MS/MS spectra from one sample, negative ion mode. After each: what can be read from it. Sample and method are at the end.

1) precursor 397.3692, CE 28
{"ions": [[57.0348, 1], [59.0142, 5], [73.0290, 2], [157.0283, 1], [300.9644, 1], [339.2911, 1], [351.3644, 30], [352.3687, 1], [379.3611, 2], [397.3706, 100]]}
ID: The ion is C25H49O3-. Class: Fatty Acyls. Retention 7.9 min.
Peaks: 397.3706 precursor; 351.3644 C24H47O-; 73.0290 C3H5O2-; 59.0142 C2H3O2-; 57.0348 C3H5O-

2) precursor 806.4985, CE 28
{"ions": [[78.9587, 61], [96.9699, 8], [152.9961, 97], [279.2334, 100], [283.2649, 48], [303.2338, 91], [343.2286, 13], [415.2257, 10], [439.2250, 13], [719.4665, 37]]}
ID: Level 3: PS 18:2_20:4 | C44H74NO10P | [M-H]-. Retention 7.9 min.
Peaks: 719.4665 C41H68O8P-; 439.2250 C23H36O6P-; 415.2257 C21H36O6P-; 343.2286 C22H31O3-; 303.2338 C20H31O2-; 283.2649 C18H35O2-; 279.2334 C18H31O2-; 152.9961 C3H6O5P-; 96.9699 H2O4P-; 78.9587 O3P-

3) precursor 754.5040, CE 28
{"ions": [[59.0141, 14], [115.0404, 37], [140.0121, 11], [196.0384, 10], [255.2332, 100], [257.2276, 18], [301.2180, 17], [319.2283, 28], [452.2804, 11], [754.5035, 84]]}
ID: C41H73NO9P-; most likely C41H74NO9P as [M-H]-. No structure assigned. Class: Glycerophospholipids. Retention 8.0 min.
Peaks: 754.5035 precursor; 452.2804 C21H43NO7P-; 319.2283 C20H31O3-; 301.2180 C20H29O2-; 257.2276 C19H29-; 255.2332 C16H31O2-; 196.0384 C5H11NO5P-; 140.0121 C2H7NO4P-; 115.0404 C5H7O3-; 59.0141 C2H3O2-

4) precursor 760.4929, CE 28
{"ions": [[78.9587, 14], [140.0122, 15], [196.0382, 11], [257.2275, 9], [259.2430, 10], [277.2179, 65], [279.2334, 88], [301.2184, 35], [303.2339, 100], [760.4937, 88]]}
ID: Fragments are those of a phosphatidylethanolamine. Mass fits PE 38:7, C43H72NO8P, as [M-H]-. Retention 8.0 min.
Peaks: 760.4937 precursor; 303.2339 C20H31O2-; 301.2184 C20H29O2-; 279.2334 C18H31O2-; 277.2179 C18H29O2-; 259.2430 C19H31-; 257.2275 C19H29-; 196.0382 C5H11NO5P-; 140.0122 C2H7NO4P-; 78.9587 O3P-

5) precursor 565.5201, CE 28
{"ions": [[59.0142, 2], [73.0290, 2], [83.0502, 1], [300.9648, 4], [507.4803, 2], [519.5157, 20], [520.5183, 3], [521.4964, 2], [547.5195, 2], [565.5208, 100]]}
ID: The ion is C36H69O4-. Class: Fatty Acyls. Retention 8.0 min.
Peaks: 565.5208 precursor; 521.4964 C34H65O3-; 519.5157 C35H67O2-; 507.4803 C33H63O3-; 83.0502 C5H7O-; 73.0290 C3H5O2-; 59.0142 C2H3O2-

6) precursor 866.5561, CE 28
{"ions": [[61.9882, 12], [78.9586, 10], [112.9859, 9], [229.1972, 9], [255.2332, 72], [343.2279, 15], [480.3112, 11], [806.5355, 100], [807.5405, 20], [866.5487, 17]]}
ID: The ion is C47H81NO11P-. Retention 8.0 min.
Peaks: 866.5487 precursor; 806.5355 C45H77NO9P-; 343.2279 C22H31O3-; 255.2332 C16H31O2-; 229.1972 C17H25-; 78.9586 O3P-

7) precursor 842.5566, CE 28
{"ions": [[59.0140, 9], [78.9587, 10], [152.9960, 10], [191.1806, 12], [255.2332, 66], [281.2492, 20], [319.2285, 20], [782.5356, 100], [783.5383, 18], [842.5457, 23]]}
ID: The ion is C45H81NO11P-. Retention 8.0 min.
Peaks: 782.5356 C43H77NO9P-; 319.2285 C20H31O3-; 281.2492 C18H33O2-; 255.2332 C16H31O2-; 191.1806 C14H23-; 152.9960 C3H6O5P-; 78.9587 O3P-; 59.0140 C2H3O2-

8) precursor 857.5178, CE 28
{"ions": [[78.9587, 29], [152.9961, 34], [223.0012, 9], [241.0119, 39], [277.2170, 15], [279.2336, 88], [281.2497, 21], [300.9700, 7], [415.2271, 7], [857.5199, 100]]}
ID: Head-group and chain ions give phosphatidylinositol: PI 18:2_18:2, C45H79O13P, [M-H]-. Chain lengths come from the fragments; sn-positions and double-bond positions are open. Retention 8.0 min.
Peaks: 857.5199 precursor; 281.2497 C18H33O2-; 279.2336 C18H31O2-; 277.2170 C18H29O2-; 241.0119 C6H10O8P-; 223.0012 C6H8O7P-; 152.9961 C3H6O5P-; 78.9587 O3P-

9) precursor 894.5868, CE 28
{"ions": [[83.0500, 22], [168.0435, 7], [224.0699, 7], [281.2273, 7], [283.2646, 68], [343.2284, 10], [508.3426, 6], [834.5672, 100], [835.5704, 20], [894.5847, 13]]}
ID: [M+HCOO]- of PC 40:6;O, C48H84NO9P. Retention 8.0 min.
Peaks: 894.5847 precursor; 834.5672 C47H81NO9P-; 343.2284 C22H31O3-; 283.2646 C18H35O2-; 281.2273 C21H29-; 224.0699 C7H15NO5P-; 168.0435 C4H11NO4P-; 83.0500 C5H7O-

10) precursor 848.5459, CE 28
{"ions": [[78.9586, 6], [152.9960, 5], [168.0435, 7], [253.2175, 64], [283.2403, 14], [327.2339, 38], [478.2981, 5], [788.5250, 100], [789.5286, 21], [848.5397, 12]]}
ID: Fragments are those of a phosphatidylcholine. Mass fits PC 16:1_22:6, C46H78NO8P, as [M+HCOO]-. Double-bond positions are not determined. Retention 8.0 min.
Peaks: 848.5397 precursor; 788.5250 C45H75NO8P-; 478.2981 C30H40NO4-; 327.2339 C22H31O2-; 253.2175 C16H29O2-; 168.0435 C4H11NO4P-; 152.9960 C3H6O5P-; 78.9586 O3P-

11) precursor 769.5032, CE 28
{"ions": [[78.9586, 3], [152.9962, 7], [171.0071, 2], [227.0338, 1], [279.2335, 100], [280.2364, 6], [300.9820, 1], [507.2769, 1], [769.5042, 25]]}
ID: [M-H]- of PG 18:2_18:2, C42H75O10P (rule-based lipid annotation). Double-bond positions are not determined. Retention 8.1 min.
Peaks: 769.5042 precursor; 279.2335 C18H31O2-; 152.9962 C3H6O5P-

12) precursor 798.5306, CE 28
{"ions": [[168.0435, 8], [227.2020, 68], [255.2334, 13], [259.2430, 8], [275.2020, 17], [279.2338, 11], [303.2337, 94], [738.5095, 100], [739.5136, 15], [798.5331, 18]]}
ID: Level 3: PC 14:0_20:4 | C42H76NO8P | [M+HCOO]-. Retention 8.1 min.
Peaks: 798.5331 precursor; 738.5095 C41H73NO8P-; 303.2337 C20H31O2-; 279.2338 C18H31O2-; 275.2020 C18H27O2-; 259.2430 C19H31-; 255.2334 C16H31O2-; 227.2020 C14H27O2-; 168.0435 C4H11NO4P-

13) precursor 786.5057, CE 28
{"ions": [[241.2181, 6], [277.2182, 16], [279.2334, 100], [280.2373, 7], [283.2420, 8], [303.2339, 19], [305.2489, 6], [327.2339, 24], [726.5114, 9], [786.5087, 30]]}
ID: Lipid: PE 40:8 (C45H74NO8P, [M-H]-). Sum composition; the individual chains are not resolved. Retention 8.1 min.
Peaks: 786.5087 precursor; 327.2339 C22H31O2-; 305.2489 C20H33O2-; 303.2339 C20H31O2-; 279.2334 C18H31O2-; 277.2182 C18H29O2-; 241.2181 C15H29O2-

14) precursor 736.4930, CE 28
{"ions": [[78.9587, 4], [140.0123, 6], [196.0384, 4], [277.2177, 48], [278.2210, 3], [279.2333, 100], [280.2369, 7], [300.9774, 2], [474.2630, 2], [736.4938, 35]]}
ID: Lipid: PE 18:2_18:3 (C41H72NO8P, [M-H]-). Retention 8.1 min.
Peaks: 736.4938 precursor; 279.2333 C18H31O2-; 277.2177 C18H29O2-; 140.0123 C2H7NO4P-

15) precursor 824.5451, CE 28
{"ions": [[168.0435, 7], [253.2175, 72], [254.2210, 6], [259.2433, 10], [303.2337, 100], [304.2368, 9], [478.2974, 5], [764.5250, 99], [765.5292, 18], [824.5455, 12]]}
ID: PC 16:1_20:4, C44H78NO8P, [M+HCOO]-; phosphatidylcholine by its class-specific fragments. Chain lengths come from the fragments; sn-positions and double-bond positions are open. Retention 8.1 min.
Peaks: 824.5455 precursor; 764.5250 C43H75NO8P-; 303.2337 C20H31O2-; 259.2433 C19H31-; 253.2175 C16H29O2-; 168.0435 C4H11NO4P-

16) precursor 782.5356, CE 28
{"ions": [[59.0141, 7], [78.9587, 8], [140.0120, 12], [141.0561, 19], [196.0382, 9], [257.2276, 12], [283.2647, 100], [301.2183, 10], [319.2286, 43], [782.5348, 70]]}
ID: [M-H]- of PE 38:4;O, C43H78NO9P. Retention 8.1 min.
Peaks: 782.5348 precursor; 319.2286 C20H31O3-; 301.2183 C20H29O2-; 283.2647 C18H35O2-; 257.2276 C19H29-; 196.0382 C5H11NO5P-; 141.0561 C7H9O3-; 140.0120 C2H7NO4P-; 78.9587 O3P-; 59.0141 C2H3O2-

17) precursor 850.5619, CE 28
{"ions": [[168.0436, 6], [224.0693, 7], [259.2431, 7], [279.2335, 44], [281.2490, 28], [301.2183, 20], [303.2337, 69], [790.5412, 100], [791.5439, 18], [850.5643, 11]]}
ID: PC 38:6, C46H80NO8P, [M+HCOO]-; phosphatidylcholine by its class-specific fragments. Only the total of carbons and double bonds is known. Retention 8.2 min.
Peaks: 850.5643 precursor; 790.5412 C45H77NO8P-; 303.2337 C20H31O2-; 301.2183 C20H29O2-; 281.2490 C18H33O2-; 279.2335 C18H31O2-; 259.2431 C19H31-; 224.0693 C7H15NO5P-; 168.0436 C4H11NO4P-

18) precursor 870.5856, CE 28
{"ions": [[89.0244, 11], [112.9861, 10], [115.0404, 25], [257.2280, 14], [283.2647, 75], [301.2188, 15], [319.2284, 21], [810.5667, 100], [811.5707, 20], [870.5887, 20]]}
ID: C47H85NO11P-; most likely C46H84NO9P as [M+HCOO]-. No structure assigned. Retention 8.2 min.
Peaks: 870.5887 precursor; 810.5667 C45H81NO9P-; 319.2284 C20H31O3-; 301.2188 C20H29O2-; 283.2647 C18H35O2-; 257.2280 C19H29-; 115.0404 C5H7O3-; 89.0244 C3H5O3-

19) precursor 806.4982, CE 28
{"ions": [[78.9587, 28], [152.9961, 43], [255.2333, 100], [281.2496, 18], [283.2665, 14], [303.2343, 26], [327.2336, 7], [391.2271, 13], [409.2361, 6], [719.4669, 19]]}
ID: PS 16:0_22:6, C44H74NO10P, [M-H]-; phosphatidylserine by its class-specific fragments. Retention 8.2 min.
Peaks: 719.4669 C41H68O8P-; 409.2361 C19H38O7P-; 327.2336 C22H31O2-; 303.2343 C20H31O2-; 281.2496 C18H33O2-; 255.2333 C16H31O2-; 152.9961 C3H6O5P-; 78.9587 O3P-

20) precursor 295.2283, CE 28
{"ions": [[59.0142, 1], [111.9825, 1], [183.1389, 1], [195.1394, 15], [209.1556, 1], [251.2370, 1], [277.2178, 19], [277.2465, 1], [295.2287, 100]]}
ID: The ion is C18H31O3-. Class: Fatty Acyls. May be an in-source fragment. Retention 8.2 min.
Peaks: 295.2287 precursor; 277.2178 C18H29O2-; 209.1556 C13H21O2-; 195.1394 C12H19O2-; 183.1389 C11H19O2-; 59.0142 C2H3O2-

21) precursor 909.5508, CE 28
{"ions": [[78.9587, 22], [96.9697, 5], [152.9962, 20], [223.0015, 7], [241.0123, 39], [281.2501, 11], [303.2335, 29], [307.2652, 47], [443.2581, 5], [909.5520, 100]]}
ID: Head-group and chain ions give phosphatidylinositol: PI 20:2_20:4, C49H83O13P, [M-H]-. Double-bond positions are not determined. Retention 8.2 min.
Peaks: 909.5520 precursor; 307.2652 C20H35O2-; 303.2335 C20H31O2-; 281.2501 C18H33O2-; 241.0123 C6H10O8P-; 223.0015 C6H8O7P-; 152.9962 C3H6O5P-; 96.9697 H2O4P-; 78.9587 O3P-

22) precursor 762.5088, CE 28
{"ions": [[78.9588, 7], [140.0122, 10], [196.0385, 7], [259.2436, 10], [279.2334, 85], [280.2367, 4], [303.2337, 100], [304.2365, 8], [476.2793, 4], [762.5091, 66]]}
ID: Fragments are those of a phosphatidylethanolamine. Mass fits PE 18:2_20:4, C43H74NO8P, as [M-H]-. Chain lengths come from the fragments; sn-positions and double-bond positions are open. Retention 8.3 min.
Peaks: 762.5091 precursor; 476.2793 C23H43NO7P-; 303.2337 C20H31O2-; 279.2334 C18H31O2-; 259.2436 C19H31-; 196.0385 C5H11NO5P-; 140.0122 C2H7NO4P-; 78.9588 O3P-

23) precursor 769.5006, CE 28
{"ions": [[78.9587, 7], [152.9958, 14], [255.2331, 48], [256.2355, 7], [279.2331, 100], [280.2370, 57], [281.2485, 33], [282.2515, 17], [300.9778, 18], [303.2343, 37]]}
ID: phosphatidylglycerol (or its isomer BMP); PG 36:4; C42H75O10P; [M-H]-. Retention 8.3 min.
Peaks: 303.2343 C20H31O2-; 281.2485 C18H33O2-; 279.2331 C18H31O2-; 255.2331 C16H31O2-; 152.9958 C3H6O5P-; 78.9587 O3P-

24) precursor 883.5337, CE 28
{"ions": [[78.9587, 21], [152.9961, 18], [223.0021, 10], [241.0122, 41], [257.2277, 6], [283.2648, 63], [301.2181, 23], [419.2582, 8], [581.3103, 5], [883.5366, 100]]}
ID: [M-H]- of PI 18:0_20:5, C47H81O13P (rule-based lipid annotation). Double-bond positions are not determined. Retention 8.3 min.
Peaks: 883.5366 precursor; 581.3103 C27H50O11P-; 301.2181 C20H29O2-; 283.2648 C18H35O2-; 257.2277 C19H29-; 241.0122 C6H10O8P-; 223.0021 C6H8O7P-; 152.9961 C3H6O5P-; 78.9587 O3P-

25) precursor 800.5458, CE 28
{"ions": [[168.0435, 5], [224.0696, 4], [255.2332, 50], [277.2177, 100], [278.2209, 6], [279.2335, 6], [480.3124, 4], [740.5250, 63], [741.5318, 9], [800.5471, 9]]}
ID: PC 16:0_18:3, C42H78NO8P, [M+HCOO]-; phosphatidylcholine by its class-specific fragments. Retention 8.3 min.
Peaks: 800.5471 precursor; 740.5250 C41H75NO8P-; 279.2335 C18H31O2-; 277.2177 C18H29O2-; 255.2332 C16H31O2-; 168.0435 C4H11NO4P-

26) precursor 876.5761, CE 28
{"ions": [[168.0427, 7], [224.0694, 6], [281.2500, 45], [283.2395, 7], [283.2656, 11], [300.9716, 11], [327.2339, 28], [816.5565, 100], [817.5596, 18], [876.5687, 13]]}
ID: phosphatidylcholine; PC 18:1_22:6; C48H82NO8P; [M+HCOO]-. Double-bond positions are not determined. Retention 8.4 min.
Peaks: 876.5687 precursor; 816.5565 C47H79NO8P-; 327.2339 C22H31O2-; 283.2656 C18H35O2-; 281.2500 C18H33O2-; 224.0694 C7H15NO5P-; 168.0427 C4H11NO4P-

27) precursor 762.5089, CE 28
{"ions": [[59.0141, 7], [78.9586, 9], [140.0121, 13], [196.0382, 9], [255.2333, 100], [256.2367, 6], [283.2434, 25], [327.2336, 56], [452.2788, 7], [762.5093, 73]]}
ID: Fragments are those of a phosphatidylethanolamine. Mass fits PE 16:0_22:6, C43H74NO8P, as [M-H]-. Double-bond positions are not determined. Retention 8.4 min.
Peaks: 762.5093 precursor; 452.2788 C21H43NO7P-; 327.2336 C22H31O2-; 283.2434 C21H31-; 255.2333 C16H31O2-; 196.0382 C5H11NO5P-; 140.0121 C2H7NO4P-; 78.9586 O3P-; 59.0141 C2H3O2-

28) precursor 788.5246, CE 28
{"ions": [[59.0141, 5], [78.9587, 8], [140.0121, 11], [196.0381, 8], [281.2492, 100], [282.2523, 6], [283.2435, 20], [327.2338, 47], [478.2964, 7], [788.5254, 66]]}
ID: [M-H]- of PE 18:1_22:6, C45H76NO8P (rule-based lipid annotation). Chain lengths come from the fragments; sn-positions and double-bond positions are open. Retention 8.4 min.
Peaks: 788.5254 precursor; 327.2338 C22H31O2-; 283.2435 C21H31-; 281.2492 C18H33O2-; 196.0381 C5H11NO5P-; 140.0121 C2H7NO4P-; 78.9587 O3P-; 59.0141 C2H3O2-

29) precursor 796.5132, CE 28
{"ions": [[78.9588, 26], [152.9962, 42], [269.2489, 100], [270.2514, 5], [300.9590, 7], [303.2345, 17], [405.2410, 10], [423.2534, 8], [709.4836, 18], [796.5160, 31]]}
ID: Fragments are those of a phosphatidylserine. Mass fits PS 17:0_20:4, C43H76NO10P, as [M-H]-. Double-bond positions are not determined. Retention 8.4 min.
Peaks: 796.5160 precursor; 709.4836 C40H70O8P-; 405.2410 C20H38O6P-; 303.2345 C20H31O2-; 269.2489 C17H33O2-; 152.9962 C3H6O5P-; 78.9588 O3P-

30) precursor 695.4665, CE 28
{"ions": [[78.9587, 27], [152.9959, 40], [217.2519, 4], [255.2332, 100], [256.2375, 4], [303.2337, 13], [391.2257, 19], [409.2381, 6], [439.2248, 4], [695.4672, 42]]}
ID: Head-group and chain ions give phosphatidic acid: PA 16:0_20:4, C39H69O8P, [M-H]-. Retention 8.4 min.
Peaks: 695.4672 precursor; 409.2381 C19H38O7P-; 391.2257 C19H36O6P-; 303.2337 C20H31O2-; 255.2332 C16H31O2-; 152.9959 C3H6O5P-; 78.9587 O3P-

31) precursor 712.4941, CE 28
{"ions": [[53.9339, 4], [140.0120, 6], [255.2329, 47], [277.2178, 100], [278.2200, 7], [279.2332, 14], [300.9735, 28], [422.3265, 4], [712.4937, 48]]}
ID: Level 3: PE 16:0_18:3 | C39H72NO8P | [M-H]-. Chain lengths come from the fragments; sn-positions and double-bond positions are open. Retention 8.4 min.
Peaks: 712.4937 precursor; 422.3265 C25H44NO4-; 279.2332 C18H31O2-; 277.2178 C18H29O2-; 255.2329 C16H31O2-; 140.0120 C2H7NO4P-

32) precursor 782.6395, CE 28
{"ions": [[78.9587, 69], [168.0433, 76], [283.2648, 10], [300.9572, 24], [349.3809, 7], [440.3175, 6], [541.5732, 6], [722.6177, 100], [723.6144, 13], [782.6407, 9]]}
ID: No annotation. Retention 8.5 min.

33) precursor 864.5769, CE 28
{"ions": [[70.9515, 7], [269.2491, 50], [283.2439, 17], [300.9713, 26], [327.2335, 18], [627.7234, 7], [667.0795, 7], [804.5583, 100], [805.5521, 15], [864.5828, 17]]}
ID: PC 17:0_22:6, C47H82NO8P, [M+HCOO]-; phosphatidylcholine by its class-specific fragments. Double-bond positions are not determined. Retention 8.5 min.
Peaks: 864.5828 precursor; 804.5583 C46H79NO8P-; 327.2335 C22H31O2-; 283.2439 C21H31-; 269.2491 C17H33O2-

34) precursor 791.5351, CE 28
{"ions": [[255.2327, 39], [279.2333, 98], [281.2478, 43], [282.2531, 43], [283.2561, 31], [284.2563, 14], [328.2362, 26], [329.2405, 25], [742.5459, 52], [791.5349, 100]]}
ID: Unknown. Retention 8.5 min.

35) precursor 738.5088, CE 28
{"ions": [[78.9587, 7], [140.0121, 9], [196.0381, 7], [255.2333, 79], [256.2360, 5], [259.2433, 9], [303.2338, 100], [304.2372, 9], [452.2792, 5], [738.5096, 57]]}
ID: Head-group and chain ions give phosphatidylethanolamine: PE 16:0_20:4, C41H74NO8P, [M-H]-. Double-bond positions are not determined. Retention 8.5 min.
Peaks: 738.5096 precursor; 452.2792 C21H43NO7P-; 303.2338 C20H31O2-; 259.2433 C19H31-; 255.2333 C16H31O2-; 196.0381 C5H11NO5P-; 140.0121 C2H7NO4P-; 78.9587 O3P-

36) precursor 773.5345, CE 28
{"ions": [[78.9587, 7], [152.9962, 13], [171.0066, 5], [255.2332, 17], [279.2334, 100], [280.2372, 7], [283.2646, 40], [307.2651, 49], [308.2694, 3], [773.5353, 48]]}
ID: Lipid: PG 36:2 (C42H79O10P, [M-H]-). Sum composition; the individual chains are not resolved. Retention 8.5 min.
Peaks: 773.5353 precursor; 307.2651 C20H35O2-; 283.2646 C18H35O2-; 279.2334 C18H31O2-; 255.2332 C16H31O2-; 171.0066 C3H8O6P-; 152.9962 C3H6O5P-; 78.9587 O3P-

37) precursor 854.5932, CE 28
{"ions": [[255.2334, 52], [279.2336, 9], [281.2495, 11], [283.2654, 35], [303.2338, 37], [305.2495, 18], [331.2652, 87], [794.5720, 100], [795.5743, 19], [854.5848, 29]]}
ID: Lipid: PC 38:4 (C46H84NO8P, [M+HCOO]-). Retention 8.6 min.
Peaks: 854.5848 precursor; 794.5720 C45H81NO8P-; 331.2652 C22H35O2-; 305.2495 C20H33O2-; 303.2338 C20H31O2-; 283.2654 C18H35O2-; 281.2495 C18H33O2-; 279.2336 C18H31O2-; 255.2334 C16H31O2-

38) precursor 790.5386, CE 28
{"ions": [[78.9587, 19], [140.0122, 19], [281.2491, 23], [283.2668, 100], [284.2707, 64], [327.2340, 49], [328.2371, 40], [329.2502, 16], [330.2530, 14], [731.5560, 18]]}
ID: Fragments are those of a phosphatidylethanolamine. Mass fits PE 18:1_22:5, C45H78NO8P, as [M-H]-. Retention 8.7 min.
Peaks: 329.2502 C22H33O2-; 327.2340 C22H31O2-; 281.2491 C18H33O2-; 140.0122 C2H7NO4P-; 78.9587 O3P-

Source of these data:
Sample origin: Mus musculus
MS platform: Thermo Q Exactive HF hybrid Orbitrap
Sample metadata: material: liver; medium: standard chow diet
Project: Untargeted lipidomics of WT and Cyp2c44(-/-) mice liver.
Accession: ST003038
